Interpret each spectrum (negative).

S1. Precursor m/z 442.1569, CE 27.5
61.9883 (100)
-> Unknown.

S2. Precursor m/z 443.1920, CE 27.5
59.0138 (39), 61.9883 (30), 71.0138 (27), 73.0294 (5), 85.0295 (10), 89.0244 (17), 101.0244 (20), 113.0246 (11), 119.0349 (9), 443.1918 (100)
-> Ion formula C21H31O10-; adduct and structure open. Class: Prenol lipids. Estimated probability 1.00.
Peak assignments: 59.0138 C2H3O2-; 71.0138 C3H3O2-; 73.0294 C3H5O2-; 85.0295 C4H5O2-; 89.0244 C3H5O3-; 101.0244 C4H5O3-; 113.0246 C5H5O3-; 119.0349 C4H7O4-; 443.1918 C21H31O10- (precursor)

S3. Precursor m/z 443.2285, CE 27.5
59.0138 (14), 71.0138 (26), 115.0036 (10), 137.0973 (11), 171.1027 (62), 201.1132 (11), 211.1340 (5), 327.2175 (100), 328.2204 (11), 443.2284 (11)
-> Ion C22H35O9-, likely [M-H]- of C22H36O9; structure open. Estimated probability 0.84.
Peak assignments: 59.0138 C2H3O2-; 71.0138 C3H3O2-; 115.0036 C4H3O4-; 137.0973 C9H13O-; 171.1027 C9H15O3-; 201.1132 C10H17O4-; 211.1340 C12H19O3-; 327.2175 C18H31O5-; 443.2284 C22H35O9- (precursor)

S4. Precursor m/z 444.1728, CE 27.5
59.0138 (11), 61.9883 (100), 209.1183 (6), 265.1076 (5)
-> No annotation.

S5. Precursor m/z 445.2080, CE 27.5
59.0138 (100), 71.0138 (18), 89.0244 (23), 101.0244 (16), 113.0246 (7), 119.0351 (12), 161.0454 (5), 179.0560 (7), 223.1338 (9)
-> Ion C21H33O10-, likely [M-H]- of C21H34O10; structure open. Class: Prenol lipids. Estimated probability 0.71.
Chance of each structure: CC(C=CC1(O)C(C)(C)CC(OC2OC(CO)C(O)C(O)C2O)CC1(C)O)=CC(=O)O as [M-H]-: 0.05; CC(=O)C=CC=C1C(C)(C)CC(OC2OC(CO)C(O)C(O)C2O)CC1(C)O as [M+HCOO]-: 0.04; CC(=CCC(COC1OC(CO)C(O)C(O)C1O)C(C)C(=O)O)CC1CC(C)C(=O)O1 as [M-H]-: 0.03; other: 0.88
Peak assignments: 59.0138 C2H3O2-; 71.0138 C3H3O2-; 89.0244 C3H5O3-; 101.0244 C4H5O3-; 113.0246 C5H5O3-; 119.0351 C4H7O4-; 161.0454 C6H9O5-; 179.0560 C6H11O6-; 223.1338 C13H19O3-

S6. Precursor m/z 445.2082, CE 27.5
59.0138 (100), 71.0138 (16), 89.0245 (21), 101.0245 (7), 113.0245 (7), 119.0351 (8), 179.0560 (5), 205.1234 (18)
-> Ion C21H33O10-, likely [M-H]- of C21H34O10; structure open. Class: Prenol lipids. Estimated probability 0.72.
Chance of each structure: CC(C=CC1(O)C(C)(C)CC(OC2OC(CO)C(O)C(O)C2O)CC1(C)O)=CC(=O)O as [M-H]-: 0.05; CC(=O)C=CC=C1C(C)(C)CC(OC2OC(CO)C(O)C(O)C2O)CC1(C)O as [M+HCOO]-: 0.04; CC(=CCC(COC1OC(CO)C(O)C(O)C1O)C(C)C(=O)O)CC1CC(C)C(=O)O1 as [M-H]-: 0.03; other: 0.88
Peak assignments: 59.0138 C2H3O2-; 71.0138 C3H3O2-; 89.0245 C3H5O3-; 101.0245 C4H5O3-; 113.0245 C5H5O3-; 119.0351 C4H7O4-; 179.0560 C6H11O6-; 205.1234 C13H17O2-

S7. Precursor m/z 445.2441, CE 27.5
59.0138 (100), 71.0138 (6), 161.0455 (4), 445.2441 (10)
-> Best ion formula, uncertain: C22H37O9-. Estimated probability 0.57.
Peak assignments: 59.0138 C2H3O2-; 71.0138 C3H3O2-; 161.0455 C6H9O5-; 445.2441 C22H37O9- (precursor)

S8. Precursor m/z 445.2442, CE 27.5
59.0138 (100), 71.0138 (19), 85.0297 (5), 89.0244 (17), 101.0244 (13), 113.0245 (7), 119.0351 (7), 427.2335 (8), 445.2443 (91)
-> Best ion formula, uncertain: C22H37O9-. Estimated probability 0.57.
Peak assignments: 59.0138 C2H3O2-; 71.0138 C3H3O2-; 85.0297 C4H5O2-; 89.0244 C3H5O3-; 101.0244 C4H5O3-; 113.0245 C5H5O3-; 119.0351 C4H7O4-; 445.2443 C22H37O9- (precursor)

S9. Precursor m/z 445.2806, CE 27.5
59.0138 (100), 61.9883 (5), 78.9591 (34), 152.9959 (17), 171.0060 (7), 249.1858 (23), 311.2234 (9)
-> No annotation.

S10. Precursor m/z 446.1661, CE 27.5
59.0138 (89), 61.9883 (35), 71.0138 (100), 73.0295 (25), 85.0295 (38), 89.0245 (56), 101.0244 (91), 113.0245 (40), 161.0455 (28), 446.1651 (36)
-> Ion formula C19H28NO11-; adduct and structure open. Estimated probability 0.94.
Peak assignments: 59.0138 C2H3O2-; 71.0138 C3H3O2-; 73.0295 C3H5O2-; 85.0295 C4H5O2-; 89.0245 C3H5O3-; 101.0244 C4H5O3-; 113.0245 C5H5O3-; 161.0455 C6H9O5-; 446.1651 C19H28NO11- (precursor)

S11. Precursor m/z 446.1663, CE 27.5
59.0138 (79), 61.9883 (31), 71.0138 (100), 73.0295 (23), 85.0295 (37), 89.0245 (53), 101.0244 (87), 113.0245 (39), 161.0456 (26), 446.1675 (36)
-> Ion formula C19H28NO11-; adduct and structure open. Estimated probability 0.94.
Peak assignments: 59.0138 C2H3O2-; 71.0138 C3H3O2-; 73.0295 C3H5O2-; 85.0295 C4H5O2-; 89.0245 C3H5O3-; 101.0244 C4H5O3-; 113.0245 C5H5O3-; 161.0456 C6H9O5-; 446.1675 C19H28NO11- (precursor)

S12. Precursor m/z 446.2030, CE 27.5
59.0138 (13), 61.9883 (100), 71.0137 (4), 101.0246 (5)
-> Formula only (level 4): ion C20H32NO10-; adduct uncertain.
Peak assignments: 59.0138 C2H3O2-; 71.0137 C3H3O2-; 101.0246 C4H5O3-

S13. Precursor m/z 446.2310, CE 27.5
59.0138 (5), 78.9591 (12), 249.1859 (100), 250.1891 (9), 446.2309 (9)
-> [M-H]- of LPE 16:3, C21H38NO7P (rule-based lipid annotation). Double-bond position and branching are not determined.
Peak assignments: 59.0138 C2H3O2-; 78.9591 O3P-; 249.1859 C16H25O2-; 446.2309 C21H37NO7P- (precursor)

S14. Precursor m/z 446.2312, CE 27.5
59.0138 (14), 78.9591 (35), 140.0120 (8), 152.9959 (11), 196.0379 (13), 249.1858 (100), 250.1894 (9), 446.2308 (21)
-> lysophosphatidylethanolamine; LPE 16:3; C21H38NO7P; [M-H]-.
Peak assignments: 59.0138 C2H3O2-; 78.9591 O3P-; 140.0120 C2H7NO4P-; 152.9959 C3H6O5P-; 196.0379 C5H11NO5P-; 249.1858 C16H25O2-; 446.2308 C21H37NO7P- (precursor)

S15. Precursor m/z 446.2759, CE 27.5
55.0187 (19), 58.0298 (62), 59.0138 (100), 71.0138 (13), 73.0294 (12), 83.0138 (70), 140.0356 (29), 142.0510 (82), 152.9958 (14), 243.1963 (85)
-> Ion C22H40NO8-, likely [M-H]- of C22H41NO8; structure open. Estimated probability 0.95.
Chance of each structure for C22H41NO8 [M-H]-: CC(=O)NC1C(OCCCCCCCCCCCCCC(=O)O)OC(CO)C(O)C1O (in silico): 0.05; CCCCCCCCCCCC(O)CC(=O)OC1C(O)C(CO)OC(O)C1NC(C)=O: 0.05; CC(=O)NC1C(O)OC(CO)C(O)C1OC(=O)CCCCCCCCCCCCCO: 0.03; CC(=O)N(C(=O)CCCCCCCCCCCCCO)C1C(O)OC(CO)C(O)C1O (in silico): 0.03; other: 0.84
Peak assignments: 55.0187 C3H3O-; 58.0298 C2H4NO-; 59.0138 C2H3O2-; 71.0138 C3H3O2-; 73.0294 C3H5O2-; 83.0138 C4H3O2-; 140.0356 C6H6NO3-; 142.0510 C6H8NO3-

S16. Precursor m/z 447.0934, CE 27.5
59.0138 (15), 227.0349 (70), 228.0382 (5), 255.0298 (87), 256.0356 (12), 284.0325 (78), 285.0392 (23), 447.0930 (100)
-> [M-H]- of Kaempferol-3-O-glucoside (C21H20O11); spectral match. O=c1c(OC2OC(CO)C(O)C(O)C2O)c(-c2ccc(O)cc2)oc2cc(O)cc(O)c12 Stereochemistry is not determined. Class: Flavonoids.
Peak assignments: 227.0349 C13H7O4-; 284.0325 C15H8O6-•; 447.0930 C21H19O11- (precursor)

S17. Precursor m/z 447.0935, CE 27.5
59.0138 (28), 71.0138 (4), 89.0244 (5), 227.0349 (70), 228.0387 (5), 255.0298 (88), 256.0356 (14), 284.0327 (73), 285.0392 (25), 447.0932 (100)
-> C21H20O11, seen as [M-H]-. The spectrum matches Kaempferol-3-O-glucoside, O=c1c(OC2OC(CO)C(O)C(O)C2O)c(-c2ccc(O)cc2)oc2cc(O)cc(O)c12 (MSI level 2). No standard was run, so an isomer is possible.
Peak assignments: 227.0349 C13H7O4-; 284.0327 C15H8O6-•; 447.0932 C21H19O11- (precursor)

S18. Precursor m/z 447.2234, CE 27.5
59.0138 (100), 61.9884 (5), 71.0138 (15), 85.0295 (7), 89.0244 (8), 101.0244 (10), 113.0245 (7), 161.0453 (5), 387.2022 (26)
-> Ion formula C21H35O10-; adduct and structure open. Class: Prenol lipids. Estimated probability 1.00.
Peak assignments: 59.0138 C2H3O2-; 71.0138 C3H3O2-; 85.0295 C4H5O2-; 89.0244 C3H5O3-; 101.0244 C4H5O3-; 113.0245 C5H5O3-; 161.0453 C6H9O5-

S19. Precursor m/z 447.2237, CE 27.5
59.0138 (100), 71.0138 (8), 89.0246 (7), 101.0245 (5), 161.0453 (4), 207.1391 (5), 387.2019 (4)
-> Ion formula C21H35O10-; adduct and structure open. Class: Prenol lipids. Estimated probability 1.00.
Peak assignments: 59.0138 C2H3O2-; 71.0138 C3H3O2-; 89.0246 C3H5O3-; 101.0245 C4H5O3-; 161.0453 C6H9O5-; 207.1391 C13H19O2-

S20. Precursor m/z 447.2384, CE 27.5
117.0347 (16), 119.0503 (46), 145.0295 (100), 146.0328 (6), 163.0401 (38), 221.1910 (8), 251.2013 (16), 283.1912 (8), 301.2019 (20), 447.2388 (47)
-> Ion formula C25H35O7-; adduct and structure open. Estimated probability 1.00.
Peak assignments: 117.0347 C8H5O-; 119.0503 C8H7O-; 145.0295 C9H5O2-; 163.0401 C9H7O3-; 221.1910 C15H25O-; 301.2019 C16H29O5-; 447.2388 C25H35O7- (precursor)

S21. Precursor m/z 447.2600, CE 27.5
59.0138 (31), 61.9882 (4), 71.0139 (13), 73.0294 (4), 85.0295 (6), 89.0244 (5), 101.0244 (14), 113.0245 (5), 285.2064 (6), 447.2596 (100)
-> Ion formula C22H39O9-; adduct and structure open. Estimated probability 0.99.
Peak assignments: 59.0138 C2H3O2-; 71.0139 C3H3O2-; 73.0294 C3H5O2-; 85.0295 C4H5O2-; 89.0244 C3H5O3-; 101.0244 C4H5O3-; 113.0245 C5H5O3-; 447.2596 C22H39O9- (precursor)

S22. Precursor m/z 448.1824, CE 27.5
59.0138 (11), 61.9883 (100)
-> Formula only (level 4): ion C19H30NO11-; adduct uncertain.
Peak assignments: 59.0138 C2H3O2-

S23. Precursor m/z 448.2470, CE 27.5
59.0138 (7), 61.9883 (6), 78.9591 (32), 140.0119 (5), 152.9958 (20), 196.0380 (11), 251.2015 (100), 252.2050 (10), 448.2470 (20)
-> Fragments are those of a lysophosphatidylethanolamine. Mass fits LPE 16:2, C21H40NO7P, as [M-H]-.
Peak assignments: 59.0138 C2H3O2-; 78.9591 O3P-; 140.0119 C2H7NO4P-; 152.9958 C3H6O5P-; 196.0380 C5H11NO5P-; 251.2015 C16H27O2-; 448.2470 C21H39NO7P- (precursor)

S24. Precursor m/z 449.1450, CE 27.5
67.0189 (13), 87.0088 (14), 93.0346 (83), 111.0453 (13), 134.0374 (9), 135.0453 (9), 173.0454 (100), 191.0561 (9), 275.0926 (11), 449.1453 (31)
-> Ion C22H25O10-, likely [M-H]- of C22H26O10; structure open. Class: Organooxygen compounds. Estimated probability 0.99.
Peak assignments: 67.0189 C4H3O-; 87.0088 C3H3O3-; 93.0346 C6H5O-; 111.0453 C6H7O2-; 135.0453 C8H7O2-; 173.0454 C7H9O5-; 191.0561 C7H11O6-; 275.0926 C15H15O5-; 449.1453 C22H25O10- (precursor)

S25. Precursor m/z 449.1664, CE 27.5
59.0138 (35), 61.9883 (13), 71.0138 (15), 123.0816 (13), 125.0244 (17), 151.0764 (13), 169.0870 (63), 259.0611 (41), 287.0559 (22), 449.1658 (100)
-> Ion formula C19H29O12-; adduct and structure open. Estimated probability 0.99.
Peak assignments: 59.0138 C2H3O2-; 71.0138 C3H3O2-; 123.0816 C8H11O-; 125.0244 C6H5O3-; 151.0764 C9H11O2-; 169.0870 C9H13O3-; 449.1658 C19H29O12- (precursor)

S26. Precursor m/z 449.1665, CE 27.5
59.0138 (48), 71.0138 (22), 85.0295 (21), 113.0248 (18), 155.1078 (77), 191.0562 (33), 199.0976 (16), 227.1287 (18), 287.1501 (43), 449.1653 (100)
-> Ion C19H29O12-, likely [M-H]- of C19H30O12; structure open. Estimated probability 0.95.
Peak assignments: 59.0138 C2H3O2-; 71.0138 C3H3O2-; 85.0295 C4H5O2-; 113.0248 C5H5O3-; 155.1078 C9H15O2-; 191.0562 C7H11O6-; 199.0976 C10H15O4-; 227.1287 C12H19O4-; 287.1501 C14H23O6-; 449.1653 C19H29O12- (precursor)

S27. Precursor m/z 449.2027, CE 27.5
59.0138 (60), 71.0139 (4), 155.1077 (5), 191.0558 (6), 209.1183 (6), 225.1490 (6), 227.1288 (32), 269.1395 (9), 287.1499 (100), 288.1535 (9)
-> Ion C20H33O11-, likely [M-H]- of C20H34O11; structure open. Estimated probability 0.97.
Peak assignments: 59.0138 C2H3O2-; 71.0139 C3H3O2-; 155.1077 C9H15O2-; 191.0558 C7H11O6-; 209.1183 C12H17O3-; 227.1288 C12H19O4-; 269.1395 C14H21O5-; 287.1499 C14H23O6-

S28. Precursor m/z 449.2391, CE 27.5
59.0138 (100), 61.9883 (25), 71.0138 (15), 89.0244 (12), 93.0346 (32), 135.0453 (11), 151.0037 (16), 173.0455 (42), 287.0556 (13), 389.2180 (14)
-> Ion formula C21H37O10-; adduct and structure open. Estimated probability 1.00.
Peak assignments: 59.0138 C2H3O2-; 71.0138 C3H3O2-; 89.0244 C3H5O3-; 93.0346 C6H5O-; 135.0453 C8H7O2-; 173.0455 C7H9O5-; 389.2180 C19H33O8- (loss of C2H4O2)

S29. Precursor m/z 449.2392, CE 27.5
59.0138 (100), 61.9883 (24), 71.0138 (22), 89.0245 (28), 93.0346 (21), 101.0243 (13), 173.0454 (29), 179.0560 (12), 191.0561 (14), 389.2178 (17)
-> Ion formula C21H37O10-; adduct and structure open. Estimated probability 1.00.
Peak assignments: 59.0138 C2H3O2-; 71.0138 C3H3O2-; 89.0245 C3H5O3-; 93.0346 C6H5O-; 101.0243 C4H5O3-; 173.0454 C7H9O5-; 179.0560 C6H11O6-; 191.0561 C7H11O6-

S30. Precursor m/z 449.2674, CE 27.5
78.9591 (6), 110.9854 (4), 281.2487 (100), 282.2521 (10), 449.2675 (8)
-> Ion C22H42O7P-, likely [M-H]- of C22H43O7P; structure open. Class: Glycerophospholipids. Estimated probability 0.99.
Chance of each structure for C22H43O7P [M-H]-: CCCCCCCCC=CCCCCCCCC(=O)OCC(O)COP(=O)(O)OC: 0.47; CCCCCCCCC=CCCCCCCCC(=O)OC(CO)COP(=O)(O)OC: 0.17; (2-methoxy-3-phosphonooxypropyl) (Z)-octadec-9-enoate, CCCCCCCCC=CCCCCCCCC(=O)OCC(COP(=O)(O)O)OC: 0.04; other: 0.32
Peak assignments: 78.9591 O3P-; 110.9854 CH4O4P-; 281.2487 C18H33O2-; 449.2675 C22H42O7P- (precursor)

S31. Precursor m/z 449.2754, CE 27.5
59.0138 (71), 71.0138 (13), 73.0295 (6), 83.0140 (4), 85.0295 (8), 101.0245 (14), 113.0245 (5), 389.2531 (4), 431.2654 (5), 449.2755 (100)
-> Ion C22H41O9-, likely [M-H]- of C22H42O9; structure open. Estimated probability 0.98.
Peak assignments: 59.0138 C2H3O2-; 71.0138 C3H3O2-; 73.0295 C3H5O2-; 83.0140 C4H3O2-; 85.0295 C4H5O2-; 101.0245 C4H5O3-; 113.0245 C5H5O3-; 431.2654 C22H39O8- (loss of H2O); 449.2755 C22H41O9- (precursor)

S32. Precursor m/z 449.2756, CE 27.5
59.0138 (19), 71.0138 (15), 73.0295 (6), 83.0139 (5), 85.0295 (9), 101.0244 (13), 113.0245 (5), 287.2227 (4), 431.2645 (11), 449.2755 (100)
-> Ion C22H41O9-, likely [M-H]- of C22H42O9; structure open. Estimated probability 0.99.
Peak assignments: 59.0138 C2H3O2-; 71.0138 C3H3O2-; 73.0295 C3H5O2-; 83.0139 C4H3O2-; 85.0295 C4H5O2-; 101.0244 C4H5O3-; 113.0245 C5H5O3-; 287.2227 C16H31O4-; 449.2755 C22H41O9- (precursor)

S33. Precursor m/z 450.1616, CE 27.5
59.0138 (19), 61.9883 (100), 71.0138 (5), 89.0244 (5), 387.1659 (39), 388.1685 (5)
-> Formula only (level 4): ion C18H28NO12-; adduct uncertain.
Peak assignments: 59.0138 C2H3O2-; 71.0138 C3H3O2-; 89.0244 C3H5O3-

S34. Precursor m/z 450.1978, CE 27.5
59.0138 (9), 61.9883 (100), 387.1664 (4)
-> The ion is best explained as C19H32NO11-.
Peak assignments: 59.0138 C2H3O2-; 387.1664 C18H27O9- (loss of CH5NO2)

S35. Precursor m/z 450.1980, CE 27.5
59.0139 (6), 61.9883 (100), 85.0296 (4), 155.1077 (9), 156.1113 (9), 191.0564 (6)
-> Not annotated.

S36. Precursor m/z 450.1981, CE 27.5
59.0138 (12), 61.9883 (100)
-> Formula only (level 4): ion C19H32NO11-; adduct uncertain.
Peak assignments: 59.0138 C2H3O2-

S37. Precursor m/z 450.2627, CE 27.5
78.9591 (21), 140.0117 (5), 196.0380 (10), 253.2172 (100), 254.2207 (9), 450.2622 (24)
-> Lipid: LPE 16:1 (C21H42NO7P, [M-H]-).
Peak assignments: 78.9591 O3P-; 140.0117 C2H7NO4P-; 196.0380 C5H11NO5P-; 253.2172 C16H29O2-; 450.2622 C21H41NO7P- (precursor)

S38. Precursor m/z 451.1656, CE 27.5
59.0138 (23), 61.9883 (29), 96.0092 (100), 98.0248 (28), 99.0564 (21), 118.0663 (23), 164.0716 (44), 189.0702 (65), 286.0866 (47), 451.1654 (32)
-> Ion formula C20H27N4O6S-; adduct and structure open. Class: Polypeptides. Estimated probability 0.99.
Peak assignments: 59.0138 C2H3O2-; 96.0092 C4H2NO2-; 98.0248 C4H4NO2-; 99.0564 C4H7N2O-; 118.0663 C8H8N-; 164.0716 C9H10NO2-; 189.0702 C7H13N2O2S-; 451.1654 C20H27N4O6S- (precursor)

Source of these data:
Organism listed for the study: Lycium chinense
Instrument: Q Exactive
Data set: Reference metabolome of Lycium chinense, several tissues, redundant spectra removed
